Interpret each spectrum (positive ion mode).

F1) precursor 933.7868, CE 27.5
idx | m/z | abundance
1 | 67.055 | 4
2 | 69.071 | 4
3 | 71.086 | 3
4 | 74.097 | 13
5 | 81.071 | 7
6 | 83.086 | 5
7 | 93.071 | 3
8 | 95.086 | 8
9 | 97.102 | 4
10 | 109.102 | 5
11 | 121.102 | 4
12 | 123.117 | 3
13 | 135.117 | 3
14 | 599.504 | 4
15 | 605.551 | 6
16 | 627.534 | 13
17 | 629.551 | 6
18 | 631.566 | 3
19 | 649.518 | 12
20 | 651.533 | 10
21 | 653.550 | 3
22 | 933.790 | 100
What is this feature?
Tentative composition C59H106NaO6+. Eluted at 22.0 min.

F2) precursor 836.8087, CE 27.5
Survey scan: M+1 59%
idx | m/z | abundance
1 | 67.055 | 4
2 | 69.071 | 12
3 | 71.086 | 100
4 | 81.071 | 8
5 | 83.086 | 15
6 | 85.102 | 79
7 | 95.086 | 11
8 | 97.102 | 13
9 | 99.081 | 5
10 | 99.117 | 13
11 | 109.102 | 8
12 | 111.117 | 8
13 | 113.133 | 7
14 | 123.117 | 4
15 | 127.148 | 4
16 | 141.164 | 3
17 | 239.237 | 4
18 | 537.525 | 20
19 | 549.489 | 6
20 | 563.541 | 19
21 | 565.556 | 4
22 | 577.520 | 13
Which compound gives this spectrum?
Ion C53H106NO5+, likely [M+NH4]+ of C53H102O5; structure open. Class: Glycerolipids. (p = 0.97). Eluted at 23.3 min.

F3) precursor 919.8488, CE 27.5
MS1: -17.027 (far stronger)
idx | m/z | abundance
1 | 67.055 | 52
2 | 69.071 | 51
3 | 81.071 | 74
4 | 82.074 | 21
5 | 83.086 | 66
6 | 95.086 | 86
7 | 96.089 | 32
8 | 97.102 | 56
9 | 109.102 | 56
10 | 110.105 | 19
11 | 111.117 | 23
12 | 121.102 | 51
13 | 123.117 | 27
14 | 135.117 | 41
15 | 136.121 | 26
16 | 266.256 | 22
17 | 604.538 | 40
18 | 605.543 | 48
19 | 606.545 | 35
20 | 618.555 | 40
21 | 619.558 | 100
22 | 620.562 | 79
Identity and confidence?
The ion is C57H111N2O6+. Another ion of the same compound would help confirm this. (p = 0.95). Eluted at 21.8 min.

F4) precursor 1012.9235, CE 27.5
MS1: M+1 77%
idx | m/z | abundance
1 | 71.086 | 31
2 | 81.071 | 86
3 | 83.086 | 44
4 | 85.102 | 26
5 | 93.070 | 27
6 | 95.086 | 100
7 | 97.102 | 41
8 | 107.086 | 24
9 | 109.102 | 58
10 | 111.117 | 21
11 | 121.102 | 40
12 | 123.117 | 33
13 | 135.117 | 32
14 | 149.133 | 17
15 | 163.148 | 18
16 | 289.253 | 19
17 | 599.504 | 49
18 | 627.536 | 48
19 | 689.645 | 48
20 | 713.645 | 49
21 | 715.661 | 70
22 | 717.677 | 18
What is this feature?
Ion C65H122NO6+, likely [M+NH4]+ of C65H118O6; structure open. Class: Glycerolipids. (p = 0.98). Eluted at 24.7 min.

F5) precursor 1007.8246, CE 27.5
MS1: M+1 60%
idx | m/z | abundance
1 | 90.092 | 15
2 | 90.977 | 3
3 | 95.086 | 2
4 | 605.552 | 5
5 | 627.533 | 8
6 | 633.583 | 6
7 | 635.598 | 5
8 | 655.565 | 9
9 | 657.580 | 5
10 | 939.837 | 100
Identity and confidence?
Unassigned. Eluted at 24.8 min.

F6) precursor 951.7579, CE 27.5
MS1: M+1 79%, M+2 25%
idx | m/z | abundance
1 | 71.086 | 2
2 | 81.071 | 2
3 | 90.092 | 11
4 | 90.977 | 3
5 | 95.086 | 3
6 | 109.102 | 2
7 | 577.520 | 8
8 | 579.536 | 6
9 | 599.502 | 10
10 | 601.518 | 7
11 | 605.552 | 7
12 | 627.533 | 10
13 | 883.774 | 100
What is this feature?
Unassigned. Eluted at 23.0 min.

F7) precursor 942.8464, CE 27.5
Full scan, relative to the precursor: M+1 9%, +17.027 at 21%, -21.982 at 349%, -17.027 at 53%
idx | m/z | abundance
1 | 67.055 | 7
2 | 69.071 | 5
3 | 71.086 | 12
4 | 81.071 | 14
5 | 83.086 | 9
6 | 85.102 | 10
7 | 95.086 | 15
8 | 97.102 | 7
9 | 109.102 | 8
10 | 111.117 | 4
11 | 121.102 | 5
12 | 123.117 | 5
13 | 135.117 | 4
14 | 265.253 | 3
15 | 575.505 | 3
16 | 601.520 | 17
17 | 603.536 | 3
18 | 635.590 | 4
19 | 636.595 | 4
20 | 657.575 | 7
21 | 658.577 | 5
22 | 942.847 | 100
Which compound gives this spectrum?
The ion is C58H113NNaO6+. Another ion of the same compound would help confirm this. (p = 0.90). Eluted at 24.7 min.

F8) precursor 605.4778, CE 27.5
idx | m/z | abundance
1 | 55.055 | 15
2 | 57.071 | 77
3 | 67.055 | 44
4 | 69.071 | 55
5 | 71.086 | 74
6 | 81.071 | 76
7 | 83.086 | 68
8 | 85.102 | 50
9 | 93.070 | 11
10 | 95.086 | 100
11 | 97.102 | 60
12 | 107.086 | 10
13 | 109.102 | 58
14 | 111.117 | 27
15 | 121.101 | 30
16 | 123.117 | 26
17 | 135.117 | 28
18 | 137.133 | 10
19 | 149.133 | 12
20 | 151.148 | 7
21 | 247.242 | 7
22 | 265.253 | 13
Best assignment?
Ion C35H66NaO6+, likely [M+Na]+ of C35H66O6; structure open. Class: Glycerolipids. (p = 0.95). Eluted at 22.9 min.

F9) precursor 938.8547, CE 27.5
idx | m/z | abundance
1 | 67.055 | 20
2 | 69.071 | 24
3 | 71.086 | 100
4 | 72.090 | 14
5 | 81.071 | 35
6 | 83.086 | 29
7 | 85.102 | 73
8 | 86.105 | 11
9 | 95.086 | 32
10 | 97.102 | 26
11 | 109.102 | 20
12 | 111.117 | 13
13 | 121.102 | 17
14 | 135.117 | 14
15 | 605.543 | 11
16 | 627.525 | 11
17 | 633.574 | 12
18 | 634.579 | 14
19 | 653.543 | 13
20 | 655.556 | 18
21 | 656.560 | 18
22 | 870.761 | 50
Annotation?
The ion is C61H112NO5+. Another ion of the same compound would help confirm this. (p = 0.93). Eluted at 22.5 min.

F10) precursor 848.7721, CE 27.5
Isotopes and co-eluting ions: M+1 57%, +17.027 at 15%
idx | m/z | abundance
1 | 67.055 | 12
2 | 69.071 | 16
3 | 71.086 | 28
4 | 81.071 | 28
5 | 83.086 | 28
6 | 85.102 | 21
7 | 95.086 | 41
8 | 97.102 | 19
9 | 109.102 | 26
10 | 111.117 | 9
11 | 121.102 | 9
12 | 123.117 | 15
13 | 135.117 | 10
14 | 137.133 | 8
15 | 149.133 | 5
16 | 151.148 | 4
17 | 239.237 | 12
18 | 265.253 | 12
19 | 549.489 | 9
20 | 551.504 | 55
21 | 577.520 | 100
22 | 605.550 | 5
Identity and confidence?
Tentative composition C53H102NO6+. Eluted at 23.2 min.

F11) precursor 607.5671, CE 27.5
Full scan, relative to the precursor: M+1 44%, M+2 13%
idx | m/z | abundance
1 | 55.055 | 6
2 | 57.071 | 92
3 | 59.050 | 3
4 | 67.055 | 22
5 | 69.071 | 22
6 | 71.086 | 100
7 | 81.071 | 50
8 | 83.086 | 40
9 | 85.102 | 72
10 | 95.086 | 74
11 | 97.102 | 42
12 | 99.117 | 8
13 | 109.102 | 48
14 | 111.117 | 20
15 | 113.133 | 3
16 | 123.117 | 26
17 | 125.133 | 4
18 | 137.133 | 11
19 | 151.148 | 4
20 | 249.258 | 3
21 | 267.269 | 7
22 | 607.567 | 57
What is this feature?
The ion is C39H75O4+. (p = 1.00). Eluted at 24.2 min.

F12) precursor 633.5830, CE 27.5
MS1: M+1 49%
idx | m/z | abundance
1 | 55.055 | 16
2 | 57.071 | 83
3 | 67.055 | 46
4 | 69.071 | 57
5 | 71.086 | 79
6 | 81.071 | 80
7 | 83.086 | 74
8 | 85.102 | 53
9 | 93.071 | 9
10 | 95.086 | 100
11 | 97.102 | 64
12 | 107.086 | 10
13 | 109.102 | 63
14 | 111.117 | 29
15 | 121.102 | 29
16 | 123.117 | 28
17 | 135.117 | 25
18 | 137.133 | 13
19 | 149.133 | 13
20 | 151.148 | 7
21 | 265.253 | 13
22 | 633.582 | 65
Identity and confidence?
The ion is C41H77O4+. Class: Glycerolipids. (p = 0.93). Eluted at 23.7 min.

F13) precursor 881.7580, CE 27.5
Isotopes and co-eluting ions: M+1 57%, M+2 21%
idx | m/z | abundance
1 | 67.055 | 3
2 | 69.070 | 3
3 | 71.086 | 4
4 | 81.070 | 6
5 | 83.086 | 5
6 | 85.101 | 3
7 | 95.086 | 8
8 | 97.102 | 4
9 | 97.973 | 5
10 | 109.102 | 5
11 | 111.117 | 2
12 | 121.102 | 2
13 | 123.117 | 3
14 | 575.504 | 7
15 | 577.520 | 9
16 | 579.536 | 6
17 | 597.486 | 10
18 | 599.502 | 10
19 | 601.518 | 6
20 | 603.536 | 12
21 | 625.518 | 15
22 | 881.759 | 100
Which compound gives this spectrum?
Ion C55H102NaO6+, likely [M+Na]+ of C55H102O6; structure open. Class: Glycerolipids. (p = 0.95). Eluted at 22.0 min.

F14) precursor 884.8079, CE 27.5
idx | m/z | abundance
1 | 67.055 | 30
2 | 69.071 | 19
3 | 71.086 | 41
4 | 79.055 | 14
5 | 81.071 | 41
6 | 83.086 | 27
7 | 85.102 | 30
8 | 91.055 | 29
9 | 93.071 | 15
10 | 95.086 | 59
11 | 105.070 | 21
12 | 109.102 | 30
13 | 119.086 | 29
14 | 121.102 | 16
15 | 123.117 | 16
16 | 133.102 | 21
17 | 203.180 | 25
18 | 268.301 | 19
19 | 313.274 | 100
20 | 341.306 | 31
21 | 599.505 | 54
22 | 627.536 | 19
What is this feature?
The ion is C57H106NO5+. Another ion of the same compound would help confirm this. (p = 0.95). Eluted at 22.6 min.

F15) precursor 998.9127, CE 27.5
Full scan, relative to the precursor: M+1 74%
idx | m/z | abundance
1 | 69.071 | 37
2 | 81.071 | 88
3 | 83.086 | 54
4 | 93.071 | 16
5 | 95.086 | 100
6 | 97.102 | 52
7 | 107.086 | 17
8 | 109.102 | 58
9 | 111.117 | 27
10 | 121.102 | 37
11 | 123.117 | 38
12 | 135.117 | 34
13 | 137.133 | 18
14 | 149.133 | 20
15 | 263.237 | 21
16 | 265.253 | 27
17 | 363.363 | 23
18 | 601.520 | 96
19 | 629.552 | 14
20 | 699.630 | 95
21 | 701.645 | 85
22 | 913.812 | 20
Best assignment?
Lipid: TG 61:4 (C64H116O6, [M+NH4]+). Only the total of carbons and double bonds is known. Eluted at 23.7 min.

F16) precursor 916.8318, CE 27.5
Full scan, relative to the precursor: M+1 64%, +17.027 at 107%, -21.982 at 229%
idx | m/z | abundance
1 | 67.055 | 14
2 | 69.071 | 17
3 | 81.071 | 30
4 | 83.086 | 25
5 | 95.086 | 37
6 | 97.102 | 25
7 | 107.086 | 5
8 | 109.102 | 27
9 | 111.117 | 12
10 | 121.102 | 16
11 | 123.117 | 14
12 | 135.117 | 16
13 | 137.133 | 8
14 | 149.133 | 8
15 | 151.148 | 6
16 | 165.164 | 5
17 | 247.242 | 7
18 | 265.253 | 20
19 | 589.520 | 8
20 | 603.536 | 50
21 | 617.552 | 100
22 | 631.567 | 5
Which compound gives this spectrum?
Ion C58H110NO6+, likely [M+NH4]+ of C58H106O6; structure open. Class: Glycerolipids. (p = 0.94). Eluted at 22.9 min.

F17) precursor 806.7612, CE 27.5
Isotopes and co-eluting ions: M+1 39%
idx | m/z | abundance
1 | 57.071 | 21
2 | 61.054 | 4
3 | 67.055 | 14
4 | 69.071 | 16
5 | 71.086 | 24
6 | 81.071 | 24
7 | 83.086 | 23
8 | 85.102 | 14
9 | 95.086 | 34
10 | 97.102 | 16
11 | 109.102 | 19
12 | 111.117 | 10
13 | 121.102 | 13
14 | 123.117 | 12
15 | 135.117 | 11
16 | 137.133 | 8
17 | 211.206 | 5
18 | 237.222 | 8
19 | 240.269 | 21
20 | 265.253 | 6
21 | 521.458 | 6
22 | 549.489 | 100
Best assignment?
The ion is C51H100NO5+. Class: Glycerolipids. (p = 0.99). Eluted at 21.9 min.

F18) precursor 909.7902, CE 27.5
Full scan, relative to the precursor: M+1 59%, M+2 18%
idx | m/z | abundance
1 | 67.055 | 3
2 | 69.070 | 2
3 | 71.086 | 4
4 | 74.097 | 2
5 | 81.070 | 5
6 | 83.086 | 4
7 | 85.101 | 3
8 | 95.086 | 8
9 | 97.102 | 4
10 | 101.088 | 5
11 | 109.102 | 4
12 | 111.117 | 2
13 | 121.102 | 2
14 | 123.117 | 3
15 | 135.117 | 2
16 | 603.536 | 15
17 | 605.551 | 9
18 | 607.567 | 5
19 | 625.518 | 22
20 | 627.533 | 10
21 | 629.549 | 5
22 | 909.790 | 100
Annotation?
Ion C57H106NaO6+, likely [M+Na]+ of C57H106O6; structure open. Class: Glycerolipids. (p = 0.92). Eluted at 23.1 min.

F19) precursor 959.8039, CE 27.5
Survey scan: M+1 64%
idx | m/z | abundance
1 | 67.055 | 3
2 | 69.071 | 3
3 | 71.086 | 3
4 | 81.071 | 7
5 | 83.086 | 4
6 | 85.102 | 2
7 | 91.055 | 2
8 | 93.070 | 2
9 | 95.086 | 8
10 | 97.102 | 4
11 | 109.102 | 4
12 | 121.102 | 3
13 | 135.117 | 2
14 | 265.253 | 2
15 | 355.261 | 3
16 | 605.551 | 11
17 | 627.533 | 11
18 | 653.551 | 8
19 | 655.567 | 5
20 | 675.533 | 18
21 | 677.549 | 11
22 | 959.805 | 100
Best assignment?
Tentative composition C61H108NaO6+. Eluted at 22.2 min.

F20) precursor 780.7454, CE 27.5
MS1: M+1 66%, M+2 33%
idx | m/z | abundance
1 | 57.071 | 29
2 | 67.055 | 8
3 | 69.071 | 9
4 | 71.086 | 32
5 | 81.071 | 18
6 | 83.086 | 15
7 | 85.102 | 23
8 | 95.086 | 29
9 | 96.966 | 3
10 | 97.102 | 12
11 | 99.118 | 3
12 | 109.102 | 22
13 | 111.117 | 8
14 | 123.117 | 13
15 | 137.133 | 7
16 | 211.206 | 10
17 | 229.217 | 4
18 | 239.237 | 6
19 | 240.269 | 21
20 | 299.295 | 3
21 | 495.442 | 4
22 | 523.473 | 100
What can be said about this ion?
The ion is C49H98NO5+. Class: Glycerolipids. (p = 0.94). Eluted at 22.1 min.

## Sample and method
Organism: Homo sapiens
Acquired on: Thermo Q Exactive Orbitrap
Extract: hexane phase (neutral lipids)
Clinical group: healthy
Material: adipose tissue
This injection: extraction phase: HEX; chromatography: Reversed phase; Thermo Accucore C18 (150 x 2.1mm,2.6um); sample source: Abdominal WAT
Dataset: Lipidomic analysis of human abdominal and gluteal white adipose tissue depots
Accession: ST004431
